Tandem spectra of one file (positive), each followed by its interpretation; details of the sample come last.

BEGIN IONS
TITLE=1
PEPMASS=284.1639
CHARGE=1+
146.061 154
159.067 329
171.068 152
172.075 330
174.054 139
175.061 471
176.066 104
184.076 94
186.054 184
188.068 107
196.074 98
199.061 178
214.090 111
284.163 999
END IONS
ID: The ion is C18H22NO2+. Estimated probability 0.98. RT = 5.5 min.
Annotated peaks: 284.163 C18H22NO2+ precursor | 186.054 C11H8NO2+ (loss of C7H14) | 184.076 C12H10NO+ | 174.054 C10H8NO2+ | 172.075 C11H10NO+ | 146.061 C9H8NO+

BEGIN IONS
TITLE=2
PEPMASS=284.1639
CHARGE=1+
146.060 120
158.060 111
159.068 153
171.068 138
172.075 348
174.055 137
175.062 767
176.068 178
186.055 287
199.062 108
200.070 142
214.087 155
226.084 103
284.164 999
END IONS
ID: The ion is C18H22NO2+. Estimated probability 0.98. RT = 5.5 min.
Annotated peaks: 284.164 C18H22NO2+ precursor | 214.087 C13H12NO2+ (loss of C5H10) | 200.070 C12H10NO2+ (loss of C6H12) | 186.055 C11H8NO2+ (loss of C7H14) | 174.055 C10H8NO2+ | 172.075 C11H10NO+ | 158.060 C10H8NO+ | 146.060 C9H8NO+
Chance of each structure for C18H21NO2 [M+H]+: CCCCCC=CC=Cc1cc(=O)c2ccccc2n1O (in silico) (0.16) | other (0.84)

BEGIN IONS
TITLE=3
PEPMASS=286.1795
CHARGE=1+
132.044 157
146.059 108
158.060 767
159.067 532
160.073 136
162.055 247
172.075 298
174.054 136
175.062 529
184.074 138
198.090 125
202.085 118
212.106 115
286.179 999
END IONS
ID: The ion is C18H24NO2+. Class: Quinolines and derivatives. Estimated probability 1.00. RT = 5.7 min.
Annotated peaks: 286.179 C18H24NO2+ precursor | 212.106 C14H14NO+ (loss of C4H10O) | 202.085 C12H12NO2+ (loss of C6H12) | 198.090 C13H12NO+ (loss of C5H12O) | 184.074 C12H10NO+ | 174.054 C10H8NO2+ | 172.075 C11H10NO+ | 162.055 C9H8NO2+ | 158.060 C10H8NO+ | 146.059 C9H8NO+ | 132.044 C8H6NO+

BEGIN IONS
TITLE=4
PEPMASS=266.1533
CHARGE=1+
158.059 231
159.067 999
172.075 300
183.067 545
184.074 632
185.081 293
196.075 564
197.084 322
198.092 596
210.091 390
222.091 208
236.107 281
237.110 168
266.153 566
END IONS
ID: Level 4: C18H19NO | [M+H]+. RT = 5.7 min.
Annotated peaks: 266.153 C18H20NO+ precursor | 236.107 C16H14NO+ (loss of C2H6) | 222.091 C15H12NO+ (loss of C3H8) | 210.091 C14H12NO+ (loss of C4H8) | 198.092 C13H12NO+ (loss of C5H8) | 196.075 C13H10NO+ (loss of C5H10) | 184.074 C12H10NO+ (loss of C6H10) | 172.075 C11H10NO+ (loss of C7H10) | 158.059 C10H8NO+

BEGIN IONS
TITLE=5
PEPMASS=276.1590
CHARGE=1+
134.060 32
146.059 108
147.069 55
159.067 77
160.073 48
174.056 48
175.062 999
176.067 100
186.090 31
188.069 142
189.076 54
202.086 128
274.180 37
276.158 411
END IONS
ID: Likely formula C16H21NO3 ([M+H]+, ion C16H22NO3+). Estimated probability 0.84. RT = 5.7 min.
Annotated peaks: 276.158 C16H22NO3+ precursor | 202.086 C12H12NO2+ (loss of C4H10O) | 188.069 C11H10NO2+ (loss of C5H12O) | 174.056 C10H8NO2+ | 146.059 C9H8NO+
Chance of each structure: 2-heptyl-1,3-dihydroxyquinolin-4-one, CCCCCCCc1c(O)c(=O)c2ccccc2n1O as [M+H]+ (0.09) | 3-hydroxy-2-(7-hydroxyheptyl)-1H-quinolin-4-one, OCCCCCCCc1nc2ccccc2c(O)c1O as [M+H]+ (in silico) (0.06) | 1-hydroxy-2-(7-hydroxyheptyl)quinolin-1-ium-4-ol, OCCCCCCCc1cc(O)c2ccccc2[n+]1O as [M+H]+ (0.03) | CCCCCCCc1cc(=O)c2cccc(O)c2n1O as [M+H]+ (in silico) (0.03) | other (0.79)

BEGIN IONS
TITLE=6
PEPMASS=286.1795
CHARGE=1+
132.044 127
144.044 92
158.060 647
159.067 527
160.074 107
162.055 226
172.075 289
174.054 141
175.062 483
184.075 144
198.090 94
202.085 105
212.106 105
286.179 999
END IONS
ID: The ion is C18H24NO2+. Class: Quinolines and derivatives. Estimated probability 1.00. RT = 5.7 min.
Annotated peaks: 286.179 C18H24NO2+ precursor | 212.106 C14H14NO+ (loss of C4H10O) | 202.085 C12H12NO2+ (loss of C6H12) | 198.090 C13H12NO+ (loss of C5H12O) | 184.075 C12H10NO+ | 174.054 C10H8NO2+ | 172.075 C11H10NO+ | 162.055 C9H8NO2+ | 158.060 C10H8NO+ | 144.044 C9H6NO+ | 132.044 C8H6NO+

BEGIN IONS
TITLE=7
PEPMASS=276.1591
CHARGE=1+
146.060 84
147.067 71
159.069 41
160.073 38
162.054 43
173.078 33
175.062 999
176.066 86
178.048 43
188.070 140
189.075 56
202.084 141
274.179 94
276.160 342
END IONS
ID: Likely formula C16H21NO3 ([M+H]+, ion C16H22NO3+). Class: Quinolines and derivatives. Estimated probability 0.97. RT = 5.7 min.
Annotated peaks: 276.160 C16H22NO3+ precursor | 188.070 C11H10NO2+ (loss of C5H12O) | 178.048 C9H8NO3+ (loss of C7H14) | 162.054 C9H8NO2+ | 146.060 C9H8NO+
Chance of each structure for C16H21NO3 [M+H]+: CCCCCCCc1c(O)c(O)c2ccccc2[n+]1[O-] (in silico) (0.10) | 3-hydroxy-2-(7-hydroxyheptyl)-1H-quinolin-4-one, OCCCCCCCc1nc2ccccc2c(O)c1O (in silico) (0.03) | other (0.87)

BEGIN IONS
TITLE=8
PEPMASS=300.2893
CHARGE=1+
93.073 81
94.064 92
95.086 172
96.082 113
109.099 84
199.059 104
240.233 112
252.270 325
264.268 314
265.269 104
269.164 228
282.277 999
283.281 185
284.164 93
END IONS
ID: The ion is C18H38NO2+. Estimated probability 1.00. RT = 5.7 min.
Annotated peaks: 282.277 C18H36NO+ (loss of H2O) | 264.268 C18H34N+ (loss of 2 H2O) | 252.270 C17H34N+ (loss of CH4O2) | 240.233 C15H30NO+ (loss of C3H8O) | 95.086 C7H11+ | 94.064 C6H8N+

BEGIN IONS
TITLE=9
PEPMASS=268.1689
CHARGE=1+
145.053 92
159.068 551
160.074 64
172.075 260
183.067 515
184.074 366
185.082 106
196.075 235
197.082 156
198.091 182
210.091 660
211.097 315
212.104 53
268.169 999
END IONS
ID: Level 4: C18H21NO | [M+H]+. RT = 5.8 min.
Annotated peaks: 268.169 C18H22NO+ precursor | 210.091 C14H12NO+ (loss of C4H10) | 198.091 C13H12NO+ (loss of C5H10) | 196.075 C13H10NO+ (loss of C5H12) | 184.074 C12H10NO+ (loss of C6H12) | 172.075 C11H10NO+ (loss of C7H12) | 160.074 C10H10NO+

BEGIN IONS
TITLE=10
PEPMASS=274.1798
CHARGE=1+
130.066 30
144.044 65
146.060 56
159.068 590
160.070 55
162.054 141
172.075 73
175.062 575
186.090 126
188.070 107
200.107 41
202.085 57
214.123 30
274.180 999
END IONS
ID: Level 3: related to the [M+H]+ ion of a known compound, CCCCCC=CCc1c(C)c(O)c2ccccc2[n+]1[O-], with -C (-12.0000 Da). Ion C17H24NO2+, neutral C17H23NO2. The formula is firmer than the structure. RT = 5.8 min.
Annotated peaks: 274.180 C17H24NO2+ precursor | 214.123 C14H16NO+ (loss of C3H8O) | 202.085 C12H12NO2+ (loss of C5H12) | 200.107 C13H14NO+ (loss of C4H10O) | 188.070 C11H10NO2+ (loss of C6H14) | 186.090 C12H12NO+ (loss of C5H12O) | 172.075 C11H10NO+ | 162.054 C9H8NO2+ | 146.060 C9H8NO+ | 144.044 C9H6NO+ | 130.066 C9H8N+

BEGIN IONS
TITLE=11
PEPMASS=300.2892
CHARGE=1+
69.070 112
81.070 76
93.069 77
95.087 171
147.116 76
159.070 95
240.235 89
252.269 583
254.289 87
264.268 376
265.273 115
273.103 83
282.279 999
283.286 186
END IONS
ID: The ion is C18H38NO2+. Estimated probability 1.00. RT = 5.8 min.
Annotated peaks: 282.279 C18H36NO+ (loss of H2O) | 264.268 C18H34N+ (loss of 2 H2O) | 252.269 C17H34N+ (loss of CH4O2) | 147.116 C11H15+ | 93.069 C7H9+ | 81.070 C6H9+ | 69.070 C5H9+

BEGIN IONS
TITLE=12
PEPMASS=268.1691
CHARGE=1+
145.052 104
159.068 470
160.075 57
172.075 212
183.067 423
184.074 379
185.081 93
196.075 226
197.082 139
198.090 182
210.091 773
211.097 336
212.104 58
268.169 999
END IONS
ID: C18H22NO+ fits the precursor and fragments; [M+H]+ of C18H21NO. Structure not assigned. RT = 5.8 min.
Annotated peaks: 268.169 C18H22NO+ precursor | 210.091 C14H12NO+ (loss of C4H10) | 198.090 C13H12NO+ (loss of C5H10) | 196.075 C13H10NO+ (loss of C5H12) | 184.074 C12H10NO+ (loss of C6H12) | 172.075 C11H10NO+ (loss of C7H12) | 160.075 C10H10NO+

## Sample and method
Organism: Pseudomonas aeruginosa
MS platform: impact
Study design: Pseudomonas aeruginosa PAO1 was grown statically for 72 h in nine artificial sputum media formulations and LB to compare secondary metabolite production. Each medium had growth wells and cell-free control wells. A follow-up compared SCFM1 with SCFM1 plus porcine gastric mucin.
Run details: porcine gastric mucin % w/v: 0.5; strain: PAO1; time: 72 h; setting: static 24-well plate, 37 C; medium: Romling artificial sputum medium
Project: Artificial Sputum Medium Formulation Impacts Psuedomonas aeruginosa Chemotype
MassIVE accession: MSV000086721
